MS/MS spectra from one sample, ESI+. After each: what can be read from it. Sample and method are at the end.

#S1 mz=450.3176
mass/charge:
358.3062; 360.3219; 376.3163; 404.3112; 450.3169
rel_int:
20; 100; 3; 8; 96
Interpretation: The ion is C24H45NNaO5+. This ion alone may not settle the call. (p = 0.94). Retention time: 621 s.
Annotated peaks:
  m/z 450.3169 C24H45NNaO5+ (precursor)
  m/z 404.3112 C23H43NNaO3+ loss of CH2O2
  m/z 360.3219 C22H43NNaO+ loss of C2H2O4
  m/z 358.3062 C22H41NNaO+ loss of C2H4O4

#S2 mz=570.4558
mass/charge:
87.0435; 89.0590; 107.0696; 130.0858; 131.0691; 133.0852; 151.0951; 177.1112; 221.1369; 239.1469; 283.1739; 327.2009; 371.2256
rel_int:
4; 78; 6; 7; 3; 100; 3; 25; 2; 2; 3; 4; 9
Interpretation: Ion C29H64NO9+, likely [M+NH4]+ of C29H60O9; structure open. Likely class: Organooxygen compounds. (p = 0.95). Retention time: 625 s.
Possible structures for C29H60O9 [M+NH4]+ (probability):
  26% CCCCCCCCCCCC(C)OCCOCCOCCOCCOCCOCCOCCOCCO
  14% CCCCCCCCCCCCCOCCOCCOCCOCCOCCOCCOCCOCCO
  4% CCCCCCCCCCC(CC)OCCOCCOCCOCCOCCOCCOCCOCCO (in silico)
  3% CCCCCCC(CCCCCC)OCCOCCOCCOCCOCCOCCOCCOCCO (in silico)
  53% none of these
Annotated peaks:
  m/z 371.2256 C16H35O9+ loss of C13H29N
  m/z 177.1112 C8H17O4+
  m/z 133.0852 C6H13O3+
  m/z 107.0696 C4H11O3+
  m/z 89.0590 C4H9O2+

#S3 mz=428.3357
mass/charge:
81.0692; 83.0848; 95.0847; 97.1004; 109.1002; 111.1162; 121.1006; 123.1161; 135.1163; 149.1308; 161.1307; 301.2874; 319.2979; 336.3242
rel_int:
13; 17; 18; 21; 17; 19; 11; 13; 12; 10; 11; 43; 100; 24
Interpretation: The ion is C24H46NO5+. (p = 0.96). Retention time: 623 s.
Annotated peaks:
  m/z 336.3242 C22H42NO+ loss of C2H4O4
  m/z 319.2979 C22H39O+ loss of C2H7NO4
  m/z 301.2874 C22H37+ loss of C2H9NO5
  m/z 161.1307 C12H17+
  m/z 149.1308 C11H17+
  m/z 135.1163 C10H15+
  m/z 123.1161 C9H15+
  m/z 121.1006 C9H13+
  m/z 111.1162 C8H15+
  m/z 109.1002 C8H13+
  m/z 97.1004 C7H13+
  m/z 95.0847 C7H11+
  m/z 83.0848 C6H11+
  m/z 81.0692 C6H9+

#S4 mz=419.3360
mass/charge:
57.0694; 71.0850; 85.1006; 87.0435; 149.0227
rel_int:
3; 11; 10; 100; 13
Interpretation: Ion C23H47O6+, likely [M+H]+ of C23H46O6; structure open. (p = 0.87). Retention time: 645 s.
Possible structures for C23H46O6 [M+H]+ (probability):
  26% 2-[2-[2-(2-tridecoxyethoxy)ethoxy]ethoxy]ethyl acetate, CCCCCCCCCCCCCOCCOCCOCCOCCOC(C)=O
  3% CCCCOCCOCCOCCOCCCC(=O)OCCC(C)CC(C)(C)C
  71% none of these
Annotated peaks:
  m/z 87.0435 C4H7O2+
  m/z 85.1006 C6H13+
  m/z 71.0850 C5H11+

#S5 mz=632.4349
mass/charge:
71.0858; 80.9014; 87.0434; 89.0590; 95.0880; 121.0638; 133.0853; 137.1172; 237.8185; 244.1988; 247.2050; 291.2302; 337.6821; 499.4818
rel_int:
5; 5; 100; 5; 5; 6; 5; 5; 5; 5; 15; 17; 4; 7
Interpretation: The ion is C33H62NO10+. Likely class: Phenol ethers. (p = 0.97). Retention time: 623 s.
Possible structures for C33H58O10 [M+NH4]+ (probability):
  30% CCCCCCCCCc1ccc(OCCOCCOCCOCCOCCOCCOCCOCCOC(C)=O)cc1
  18% CCCCCCCCCc1ccc(OCCOCCOCCOCCOCCOCCOCCOCCOCC=O)cc1
  52% none of these
Annotated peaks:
  m/z 291.2302 C19H31O2+
  m/z 247.2050 C17H27O+
  m/z 133.0853 C6H13O3+
  m/z 121.0638 C8H9O+
  m/z 89.0590 C4H9O2+
  m/z 87.0434 C4H7O2+
  m/z 71.0858 C5H11+

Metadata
MS platform: Q Exactive
Run type: blank
Title: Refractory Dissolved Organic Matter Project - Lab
Keywords: dissolved organic matter
